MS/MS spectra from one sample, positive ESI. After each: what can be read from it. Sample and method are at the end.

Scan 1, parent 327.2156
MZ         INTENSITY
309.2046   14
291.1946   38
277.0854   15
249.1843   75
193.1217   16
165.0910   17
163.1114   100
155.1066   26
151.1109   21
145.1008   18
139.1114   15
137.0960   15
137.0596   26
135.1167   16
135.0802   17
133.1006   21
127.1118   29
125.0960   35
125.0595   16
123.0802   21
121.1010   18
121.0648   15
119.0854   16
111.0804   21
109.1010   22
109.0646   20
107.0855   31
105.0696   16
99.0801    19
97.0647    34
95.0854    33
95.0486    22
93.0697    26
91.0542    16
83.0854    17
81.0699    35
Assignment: Ion C18H31O5+, likely [M+H]+ of C18H30O5; structure open. Estimated probability 0.84. RT 4.0 min.
Annotated peaks: 81.0699: C6H9+; 83.0854: C6H11+; 91.0542: C7H7+; 93.0697: C7H9+; 95.0486: C6H7O+; 95.0854: C7H11+; 97.0647: C6H9O+; 99.0801: C6H11O+; 105.0696: C8H9+; 107.0855: C8H11+; 109.0646: C7H9O+; 109.1010: C8H13+; 111.0804: C7H11O+; 119.0854: C9H11+; 121.0648: C8H9O+; 121.1010: C9H13+; 123.0802: C8H11O+; 125.0595: C7H9O2+; 125.0960: C8H13O+; 127.1118: C8H15O+; 133.1006: C10H13+; 135.0802: C9H11O+; 135.1167: C10H15+; 137.0596: C8H9O2+; 137.0960: C9H13O+; 139.1114: C9H15O+; 145.1008: C11H13+; 151.1109: C10H15O+; 155.1066: C9H15O2+; 163.1114: C11H15O+; 165.0910: C10H13O2+; 193.1217: C12H17O2+; 249.1843: C16H25O2+ loss of C2H6O3; 291.1946: C18H27O3+ loss of 2 H2O; 309.2046: C18H29O4+ loss of H2O

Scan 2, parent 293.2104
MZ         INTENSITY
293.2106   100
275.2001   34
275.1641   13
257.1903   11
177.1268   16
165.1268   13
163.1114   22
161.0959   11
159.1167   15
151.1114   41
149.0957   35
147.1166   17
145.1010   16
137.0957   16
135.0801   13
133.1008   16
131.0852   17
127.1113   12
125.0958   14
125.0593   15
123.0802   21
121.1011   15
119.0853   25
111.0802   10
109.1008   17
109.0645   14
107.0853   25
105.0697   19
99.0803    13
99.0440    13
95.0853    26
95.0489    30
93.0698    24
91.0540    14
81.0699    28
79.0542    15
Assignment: The ion is C18H29O3+. Estimated probability 1.00. RT 4.1 min.
Annotated peaks: 79.0542: C6H7+; 81.0699: C6H9+; 91.0540: C7H7+; 93.0698: C7H9+; 95.0489: C6H7O+; 95.0853: C7H11+; 99.0440: C5H7O2+; 99.0803: C6H11O+; 105.0697: C8H9+; 107.0853: C8H11+; 109.0645: C7H9O+; 109.1008: C8H13+; 111.0802: C7H11O+; 119.0853: C9H11+; 121.1011: C9H13+; 123.0802: C8H11O+; 125.0593: C7H9O2+; 125.0958: C8H13O+; 127.1113: C8H15O+; 131.0852: C10H11+; 133.1008: C10H13+; 135.0801: C9H11O+; 137.0957: C9H13O+; 145.1010: C11H13+; 147.1166: C11H15+; 149.0957: C10H13O+; 151.1114: C10H15O+; 159.1167: C12H15+; 161.0959: C11H13O+; 163.1114: C11H15O+; 165.1268: C11H17O+; 177.1268: C12H17O+; 257.1903: C18H25O+ loss of 2 H2O; 275.2001: C18H27O2+ loss of H2O; 293.2106: precursor

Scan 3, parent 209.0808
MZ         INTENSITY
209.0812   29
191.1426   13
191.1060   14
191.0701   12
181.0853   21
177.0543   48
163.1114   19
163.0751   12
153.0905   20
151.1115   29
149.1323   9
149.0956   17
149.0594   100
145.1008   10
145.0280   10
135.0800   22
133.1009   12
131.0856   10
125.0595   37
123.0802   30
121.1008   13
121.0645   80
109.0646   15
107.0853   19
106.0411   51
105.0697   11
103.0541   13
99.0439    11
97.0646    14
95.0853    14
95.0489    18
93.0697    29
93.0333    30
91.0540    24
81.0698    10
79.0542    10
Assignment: The ion is C11H13O4+. Estimated probability 1.00. RT 4.0 min.
Annotated peaks: 79.0542: C6H7+; 81.0698: C6H9+; 91.0540: C7H7+; 93.0333: C6H5O+; 93.0697: C7H9+; 95.0489: C6H7O+; 95.0853: C7H11+; 97.0646: C6H9O+; 99.0439: C5H7O2+; 103.0541: C8H7+; 105.0697: C8H9+; 106.0411: C7H6O+•; 107.0853: C8H11+; 109.0646: C7H9O+; 121.0645: C8H9O+ loss of C3H4O3; 121.1008: C9H13+ loss of C2O4; 123.0802: C8H11O+ loss of C3H2O3; 125.0595: C7H9O2+ loss of C4H4O2; 131.0856: C10H11+ loss of CH2O4; 135.0800: C9H11O+ loss of C2H2O3; 145.0280: C9H5O2+ loss of C2H8O2; 149.0594: C9H9O2+ loss of C2H4O2; 153.0905: C9H13O2+ loss of C2O2; 163.0751: C10H11O2+ loss of CH2O2; 177.0543: C10H9O3+ loss of CH4O; 181.0853: C10H13O3+ loss of CO; 191.0701: C11H11O3+ loss of H2O; 209.0812: precursor

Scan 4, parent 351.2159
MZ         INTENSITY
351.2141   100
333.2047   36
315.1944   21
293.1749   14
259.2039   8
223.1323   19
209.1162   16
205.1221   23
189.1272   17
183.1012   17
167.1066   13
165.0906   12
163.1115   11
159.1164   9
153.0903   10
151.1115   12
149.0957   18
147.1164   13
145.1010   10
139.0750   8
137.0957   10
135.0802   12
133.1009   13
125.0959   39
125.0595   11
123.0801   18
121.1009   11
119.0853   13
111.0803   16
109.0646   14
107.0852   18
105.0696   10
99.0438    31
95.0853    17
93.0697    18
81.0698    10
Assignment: The ion is C20H31O5+. Estimated probability 1.00. RT 4.1 min.
Annotated peaks: 81.0698: C6H9+; 93.0697: C7H9+; 95.0853: C7H11+; 99.0438: C5H7O2+; 105.0696: C8H9+; 107.0852: C8H11+; 109.0646: C7H9O+; 111.0803: C7H11O+; 119.0853: C9H11+; 121.1009: C9H13+; 123.0801: C8H11O+; 125.0595: C7H9O2+; 125.0959: C8H13O+; 133.1009: C10H13+; 135.0802: C9H11O+; 137.0957: C9H13O+; 139.0750: C8H11O2+; 145.1010: C11H13+; 147.1164: C11H15+; 149.0957: C10H13O+; 151.1115: C10H15O+; 153.0903: C9H13O2+; 159.1164: C12H15+; 163.1115: C11H15O+; 165.0906: C10H13O2+; 167.1066: C10H15O2+; 183.1012: C10H15O3+; 189.1272: C13H17O+; 205.1221: C13H17O2+; 209.1162: C12H17O3+; 223.1323: C13H19O3+; 293.1749: C17H25O4+ loss of C3H6O; 315.1944: C20H27O3+ loss of 2 H2O; 333.2047: C20H29O4+ loss of H2O; 351.2141: precursor

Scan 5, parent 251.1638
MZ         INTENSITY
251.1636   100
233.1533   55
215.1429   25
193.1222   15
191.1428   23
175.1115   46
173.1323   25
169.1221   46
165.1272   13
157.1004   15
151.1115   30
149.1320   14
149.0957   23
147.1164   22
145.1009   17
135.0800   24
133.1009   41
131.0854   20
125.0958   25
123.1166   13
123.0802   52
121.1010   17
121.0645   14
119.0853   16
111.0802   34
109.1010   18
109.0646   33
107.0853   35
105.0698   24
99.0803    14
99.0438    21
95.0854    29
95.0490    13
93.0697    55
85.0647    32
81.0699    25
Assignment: The ion is C15H23O3+. Estimated probability 1.00. RT 4.0 min.
Annotated peaks: 81.0699: C6H9+; 85.0647: C5H9O+; 93.0697: C7H9+; 95.0490: C6H7O+; 95.0854: C7H11+; 99.0438: C5H7O2+; 99.0803: C6H11O+; 105.0698: C8H9+; 107.0853: C8H11+; 109.0646: C7H9O+; 109.1010: C8H13+; 111.0802: C7H11O+; 119.0853: C9H11+; 121.0645: C8H9O+; 121.1010: C9H13+; 123.0802: C8H11O+; 123.1166: C9H15+; 125.0958: C8H13O+; 131.0854: C10H11+; 133.1009: C10H13+; 135.0800: C9H11O+; 145.1009: C11H13+; 147.1164: C11H15+; 149.0957: C10H13O+; 149.1320: C11H17+; 151.1115: C10H15O+; 157.1004: C12H13+ loss of C3H10O3; 165.1272: C11H17O+ loss of C4H6O2; 169.1221: C10H17O2+ loss of C5H6O; 173.1323: C13H17+ loss of C2H6O3; 175.1115: C12H15O+ loss of C3H8O2; 191.1428: C13H19O+ loss of C2H4O2; 193.1222: C12H17O2+ loss of C3H6O; 215.1429: C15H19O+ loss of 2 H2O; 233.1533: C15H21O2+ loss of H2O; 251.1636: precursor

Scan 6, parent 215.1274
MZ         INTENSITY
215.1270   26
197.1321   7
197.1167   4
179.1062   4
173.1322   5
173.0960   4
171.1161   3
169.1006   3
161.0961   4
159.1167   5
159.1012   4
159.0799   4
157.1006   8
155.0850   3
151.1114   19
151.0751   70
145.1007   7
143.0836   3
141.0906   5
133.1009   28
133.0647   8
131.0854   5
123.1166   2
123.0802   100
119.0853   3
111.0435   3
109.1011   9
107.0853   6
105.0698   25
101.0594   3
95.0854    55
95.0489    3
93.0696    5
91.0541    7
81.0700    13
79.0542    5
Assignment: The ion is C11H19O4+. Estimated probability 1.00. RT 4.1 min.
Annotated peaks: 79.0542: C6H7+; 81.0700: C6H9+; 91.0541: C7H7+; 93.0696: C7H9+; 95.0854: C7H11+; 105.0698: C8H9+; 107.0853: C8H11+; 109.1011: C8H13+; 123.0802: C8H11O+ loss of C3H8O3; 131.0854: C10H11+ loss of CH8O4; 133.0647: C9H9O+ loss of C2H10O3; 133.1009: C10H13+ loss of CH6O4; 141.0906: C8H13O2+ loss of C3H6O2; 151.0751: C9H11O2+ loss of C2H8O2; 151.1114: C10H15O+ loss of CH2O2 + H2O; 159.1012: C8H15O3+ loss of C3H4O; 161.0961: C11H13O+ loss of 3 H2O; 179.1062: C11H15O2+ loss of 2 H2O; 197.1167: C11H17O3+ loss of H2O; 215.1270: precursor

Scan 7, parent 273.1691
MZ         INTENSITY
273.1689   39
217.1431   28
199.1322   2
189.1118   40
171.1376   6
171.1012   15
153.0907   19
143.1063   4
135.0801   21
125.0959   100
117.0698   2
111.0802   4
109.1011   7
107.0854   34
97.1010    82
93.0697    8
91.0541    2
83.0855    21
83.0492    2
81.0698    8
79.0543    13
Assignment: Ion C14H25O5+, likely [M+H]+ of C14H24O5; structure open. Estimated probability 0.84. RT 4.0 min.
Annotated peaks: 79.0543: C6H7+; 81.0698: C6H9+; 83.0855: C6H11+; 93.0697: C7H9+; 97.1010: C7H13+; 107.0854: C8H11+; 109.1011: C8H13+; 125.0959: C8H13O+; 135.0801: C9H11O+; 153.0907: C9H13O2+; 171.1012: C9H15O3+; 171.1376: C10H19O2+; 189.1118: C9H17O4+ loss of C5H8O; 217.1431: C11H21O4+ loss of C3H4O; 273.1689: precursor

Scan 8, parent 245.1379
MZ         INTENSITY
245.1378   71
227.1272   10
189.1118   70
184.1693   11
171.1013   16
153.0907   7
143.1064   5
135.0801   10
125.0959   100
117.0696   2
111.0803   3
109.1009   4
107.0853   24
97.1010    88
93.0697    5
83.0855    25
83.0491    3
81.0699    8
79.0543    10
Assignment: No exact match. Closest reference: Diethyl 2-methyl-3-oxosuccinate, CCOC(=O)C(=O)C(C)C(=O)OCC ([M+H]+ 203.0914), shifted by +42.0470 (+C3H6). So [M+H]+ of C12H20O5. The scaffold is a hypothesis. RT 4.0 min.
Annotated peaks: 79.0543: C6H7+; 81.0699: C6H9+; 83.0855: C6H11+; 93.0697: C7H9+; 97.1010: C7H13+; 107.0853: C8H11+; 109.1009: C8H13+; 111.0803: C7H11O+; 125.0959: C8H13O+; 135.0801: C9H11O+; 153.0907: C9H13O2+ loss of C3H8O3; 171.1013: C9H15O3+ loss of C3H6O2; 189.1118: C9H17O4+ loss of C3H4O; 245.1378: precursor

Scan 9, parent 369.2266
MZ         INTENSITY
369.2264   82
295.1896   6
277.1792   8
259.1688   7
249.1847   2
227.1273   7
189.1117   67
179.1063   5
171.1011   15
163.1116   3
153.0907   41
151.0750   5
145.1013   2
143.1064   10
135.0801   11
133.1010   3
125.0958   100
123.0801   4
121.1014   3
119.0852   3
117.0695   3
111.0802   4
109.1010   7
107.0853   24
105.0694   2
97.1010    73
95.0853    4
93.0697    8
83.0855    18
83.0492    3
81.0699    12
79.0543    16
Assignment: The ion is C20H33O6+. Estimated probability 1.00. RT 4.1 min.
Annotated peaks: 79.0543: C6H7+; 81.0699: C6H9+; 83.0855: C6H11+; 93.0697: C7H9+; 97.1010: C7H13+; 107.0853: C8H11+; 109.1010: C8H13+; 123.0801: C8H11O+; 125.0958: C8H13O+; 135.0801: C9H11O+; 143.1064: C8H15O2+; 151.0750: C9H11O2+; 153.0907: C9H13O2+; 171.1011: C9H15O3+; 179.1063: C11H15O2+; 189.1117: C9H17O4+; 227.1273: C12H19O4+; 259.1688: C17H23O2+; 277.1792: C17H25O3+ loss of C3H8O3; 295.1896: C17H27O4+ loss of C3H6O2; 369.2264: precursor

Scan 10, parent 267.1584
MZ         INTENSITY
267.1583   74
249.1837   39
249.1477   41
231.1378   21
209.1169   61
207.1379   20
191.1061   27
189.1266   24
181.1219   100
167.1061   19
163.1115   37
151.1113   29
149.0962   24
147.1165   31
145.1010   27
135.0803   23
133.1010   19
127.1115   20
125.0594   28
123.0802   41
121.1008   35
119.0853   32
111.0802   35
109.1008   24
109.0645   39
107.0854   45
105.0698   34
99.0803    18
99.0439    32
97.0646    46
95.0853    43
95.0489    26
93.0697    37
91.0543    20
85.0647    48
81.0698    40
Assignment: The ion is C15H23O4+. Estimated probability 1.00. RT 3.9 min.
Annotated peaks: 81.0698: C6H9+; 85.0647: C5H9O+; 91.0543: C7H7+; 93.0697: C7H9+; 95.0489: C6H7O+; 95.0853: C7H11+; 97.0646: C6H9O+; 99.0439: C5H7O2+; 99.0803: C6H11O+; 105.0698: C8H9+; 107.0854: C8H11+; 109.0645: C7H9O+; 109.1008: C8H13+; 111.0802: C7H11O+; 119.0853: C9H11+; 121.1008: C9H13+; 123.0802: C8H11O+; 125.0594: C7H9O2+; 127.1115: C8H15O+; 133.1010: C10H13+; 135.0803: C9H11O+; 145.1010: C11H13+; 147.1165: C11H15+; 149.0962: C10H13O+; 151.1113: C10H15O+; 163.1115: C11H15O+; 167.1061: C10H15O2+; 181.1219: C11H17O2+ loss of C4H6O2; 189.1266: C13H17O+ loss of C2H6O3; 191.1061: C12H15O2+ loss of C3H8O2; 207.1379: C13H19O2+ loss of C2H4O2; 209.1169: C12H17O3+ loss of C3H6O; 231.1378: C15H19O2+ loss of 2 H2O; 249.1477: C15H21O3+ loss of H2O; 267.1583: precursor
Structure candidates, most likely first: 7% CC1=COC2OC3(C)CCC4C(C)CCC1C24OO3 as [M+H]+; 5% Dihydroartemisinin, CC1CCC2C(C)C(O)OC3OC4(C)CCC1C32OO4 as [M+H-H2O]+; 88% something else

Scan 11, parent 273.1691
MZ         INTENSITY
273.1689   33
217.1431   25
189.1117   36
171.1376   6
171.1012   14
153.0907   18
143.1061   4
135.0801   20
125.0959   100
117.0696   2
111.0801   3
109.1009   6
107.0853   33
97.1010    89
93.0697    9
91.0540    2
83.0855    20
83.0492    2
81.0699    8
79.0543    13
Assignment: Ion C14H25O5+, likely [M+H]+ of C14H24O5; structure open. Estimated probability 0.84. RT 3.9 min.
Annotated peaks: 79.0543: C6H7+; 81.0699: C6H9+; 83.0855: C6H11+; 93.0697: C7H9+; 97.1010: C7H13+; 107.0853: C8H11+; 109.1009: C8H13+; 125.0959: C8H13O+; 135.0801: C9H11O+; 153.0907: C9H13O2+; 171.1012: C9H15O3+; 171.1376: C10H19O2+; 189.1117: C9H17O4+ loss of C5H8O; 217.1431: C11H21O4+ loss of C3H4O; 273.1689: precursor

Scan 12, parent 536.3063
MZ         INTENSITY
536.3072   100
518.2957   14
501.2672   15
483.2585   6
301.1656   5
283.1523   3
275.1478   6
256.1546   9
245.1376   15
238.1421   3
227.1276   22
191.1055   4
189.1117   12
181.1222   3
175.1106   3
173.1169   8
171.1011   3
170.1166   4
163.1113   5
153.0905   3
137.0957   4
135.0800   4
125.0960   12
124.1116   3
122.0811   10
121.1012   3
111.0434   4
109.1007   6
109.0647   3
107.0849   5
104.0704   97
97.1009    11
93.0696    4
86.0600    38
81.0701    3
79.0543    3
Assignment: Ion formula probably C25H46NO11+. Estimated probability 0.78. RT 4.1 min.
Annotated peaks: 86.0600: C4H8NO+; 93.0696: C7H9+; 97.1009: C7H13+; 104.0704: C4H10NO2+; 107.0849: C8H11+; 109.1007: C8H13+; 122.0811: C4H12NO3+; 125.0960: C8H13O+; 135.0800: C9H11O+; 163.1113: C11H15O+; 170.1166: C9H16NO2+; 173.1169: C9H17O3+; 189.1117: C9H17O4+; 191.1055: C12H15O2+; 227.1276: C12H19O4+; 245.1376: C12H21O5+; 256.1546: C13H22NO4+; 275.1478: C13H23O6+; 483.2585: C25H39O9+ loss of 2 H2O + NH3; 501.2672: C25H41O10+ loss of H2O + NH3; 518.2957: C25H44NO10+ loss of H2O; 536.3072: precursor

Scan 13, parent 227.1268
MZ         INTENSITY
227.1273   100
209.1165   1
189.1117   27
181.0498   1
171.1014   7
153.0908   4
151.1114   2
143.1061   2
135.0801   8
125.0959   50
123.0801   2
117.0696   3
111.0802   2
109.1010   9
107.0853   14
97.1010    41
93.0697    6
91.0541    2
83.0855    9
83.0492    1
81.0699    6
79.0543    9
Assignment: The ion is C12H19O4+. May be an in-source fragment. Estimated probability 1.00. RT 4.1 min.
Annotated peaks: 79.0543: C6H7+; 81.0699: C6H9+; 83.0855: C6H11+; 93.0697: C7H9+; 97.1010: C7H13+; 107.0853: C8H11+; 109.1010: C8H13+; 111.0802: C7H11O+; 117.0696: C9H9+; 125.0959: C8H13O+; 135.0801: C9H11O+ loss of C3H8O3; 143.1061: C8H15O2+ loss of C4H4O2; 151.1114: C10H15O+ loss of C2H4O3; 153.0908: C9H13O2+ loss of C3H6O2; 171.1014: C9H15O3+ loss of C3H4O; 189.1117: C9H17O4+ loss of C3H2; 227.1273: precursor

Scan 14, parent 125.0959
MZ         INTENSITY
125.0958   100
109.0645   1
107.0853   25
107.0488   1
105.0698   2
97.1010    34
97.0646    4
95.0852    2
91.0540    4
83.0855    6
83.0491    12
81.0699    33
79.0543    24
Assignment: The ion is C8H13O+. Estimated probability 1.00. RT 4.0 min.
Annotated peaks: 79.0543: C6H7+ loss of C2H6O; 81.0699: C6H9+ loss of C2H4O; 83.0491: C5H7O+ loss of C3H6; 83.0855: C6H11+ loss of C2H2O; 91.0540: C7H7+ loss of CH6O; 95.0852: C7H11+ loss of CH2O; 97.0646: C6H9O+ loss of C2H4; 97.1010: C7H13+ loss of CO; 107.0853: C8H11+ loss of H2O; 109.0645: C7H9O+ loss of CH4; 125.0958: precursor

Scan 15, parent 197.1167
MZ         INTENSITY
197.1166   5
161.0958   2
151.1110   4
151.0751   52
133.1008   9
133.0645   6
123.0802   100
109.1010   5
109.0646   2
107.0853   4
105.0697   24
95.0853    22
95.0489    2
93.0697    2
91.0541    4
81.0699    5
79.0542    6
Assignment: The ion is C11H17O3+. Estimated probability 1.00. RT 4.1 min.
Annotated peaks: 79.0542: C6H7+; 81.0699: C6H9+; 91.0541: C7H7+; 95.0853: C7H11+; 105.0697: C8H9+ loss of C3H8O3; 109.1010: C8H13+ loss of C3H4O3; 123.0802: C8H11O+ loss of C3H6O2; 133.0645: C9H9O+ loss of C2H8O2; 133.1008: C10H13+ loss of CH2O2 + H2O; 151.0751: C9H11O2+ loss of C2H6O; 151.1110: C10H15O+ loss of CH2O2; 197.1166: precursor

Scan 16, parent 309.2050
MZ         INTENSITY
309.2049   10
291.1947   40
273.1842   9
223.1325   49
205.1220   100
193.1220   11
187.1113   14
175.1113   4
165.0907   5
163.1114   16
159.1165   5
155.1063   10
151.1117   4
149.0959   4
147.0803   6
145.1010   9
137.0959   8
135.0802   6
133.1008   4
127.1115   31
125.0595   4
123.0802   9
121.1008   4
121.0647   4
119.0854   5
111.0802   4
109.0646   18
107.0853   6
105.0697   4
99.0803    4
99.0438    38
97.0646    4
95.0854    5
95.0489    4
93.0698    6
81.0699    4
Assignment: The ion is C18H29O4+. Estimated probability 0.99. RT 4.0 min.
Annotated peaks: 93.0698: C7H9+; 95.0854: C7H11+; 99.0438: C5H7O2+; 105.0697: C8H9+; 107.0853: C8H11+; 109.0646: C7H9O+; 119.0854: C9H11+; 123.0802: C8H11O+; 125.0595: C7H9O2+; 127.1115: C8H15O+; 135.0802: C9H11O+; 137.0959: C9H13O+; 145.1010: C11H13+; 147.0803: C10H11O+; 155.1063: C9H15O2+; 159.1165: C12H15+; 163.1114: C11H15O+; 165.0907: C10H13O2+; 175.1113: C12H15O+; 193.1220: C12H17O2+; 205.1220: C13H17O2+; 223.1325: C13H19O3+ loss of C5H10O; 273.1842: C18H25O2+ loss of 2 H2O; 291.1947: C18H27O3+ loss of H2O; 309.2049: precursor

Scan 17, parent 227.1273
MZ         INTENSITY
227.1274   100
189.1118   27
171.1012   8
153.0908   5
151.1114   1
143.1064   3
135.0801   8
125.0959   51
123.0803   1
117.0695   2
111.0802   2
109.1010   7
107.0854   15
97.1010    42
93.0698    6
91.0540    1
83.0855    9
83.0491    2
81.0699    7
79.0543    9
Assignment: The ion is C12H19O4+. Estimated probability 1.00. RT 4.0 min.
Annotated peaks: 79.0543: C6H7+; 81.0699: C6H9+; 83.0855: C6H11+; 93.0698: C7H9+; 97.1010: C7H13+; 107.0854: C8H11+; 109.1010: C8H13+; 117.0695: C9H9+; 125.0959: C8H13O+; 135.0801: C9H11O+ loss of C3H8O3; 143.1064: C8H15O2+ loss of C4H4O2; 153.0908: C9H13O2+ loss of C3H6O2; 171.1012: C9H15O3+ loss of C3H4O; 189.1118: C9H17O4+ loss of C3H2; 227.1274: precursor

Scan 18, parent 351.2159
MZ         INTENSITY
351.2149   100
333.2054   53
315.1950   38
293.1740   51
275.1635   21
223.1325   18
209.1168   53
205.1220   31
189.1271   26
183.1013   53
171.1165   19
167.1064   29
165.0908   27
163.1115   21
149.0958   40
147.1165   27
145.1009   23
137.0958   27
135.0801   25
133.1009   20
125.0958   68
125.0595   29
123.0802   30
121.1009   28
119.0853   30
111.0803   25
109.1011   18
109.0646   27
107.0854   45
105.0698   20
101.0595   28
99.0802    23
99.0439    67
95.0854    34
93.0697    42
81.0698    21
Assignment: The ion is C20H31O5+. Estimated probability 1.00. RT 4.0 min.
Annotated peaks: 81.0698: C6H9+; 93.0697: C7H9+; 95.0854: C7H11+; 99.0439: C5H7O2+; 99.0802: C6H11O+; 101.0595: C5H9O2+; 105.0698: C8H9+; 107.0854: C8H11+; 109.0646: C7H9O+; 109.1011: C8H13+; 111.0803: C7H11O+; 119.0853: C9H11+; 121.1009: C9H13+; 123.0802: C8H11O+; 125.0595: C7H9O2+; 125.0958: C8H13O+; 133.1009: C10H13+; 135.0801: C9H11O+; 137.0958: C9H13O+; 145.1009: C11H13+; 147.1165: C11H15+; 149.0958: C10H13O+; 163.1115: C11H15O+; 165.0908: C10H13O2+; 167.1064: C10H15O2+; 171.1165: C13H15+; 183.1013: C10H15O3+; 189.1271: C13H17O+; 205.1220: C13H17O2+; 209.1168: C12H17O3+; 223.1325: C13H19O3+; 275.1635: C17H23O3+ loss of C3H8O2; 293.1740: C17H25O4+ loss of C3H6O; 315.1950: C20H27O3+ loss of 2 H2O; 333.2054: C20H29O4+ loss of H2O; 351.2149: precursor

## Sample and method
Species named by the depositors: Homo sapiens
Acquired on: Q Exactive
Run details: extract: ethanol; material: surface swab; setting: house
Dataset: Homechem LCMS data
Accession: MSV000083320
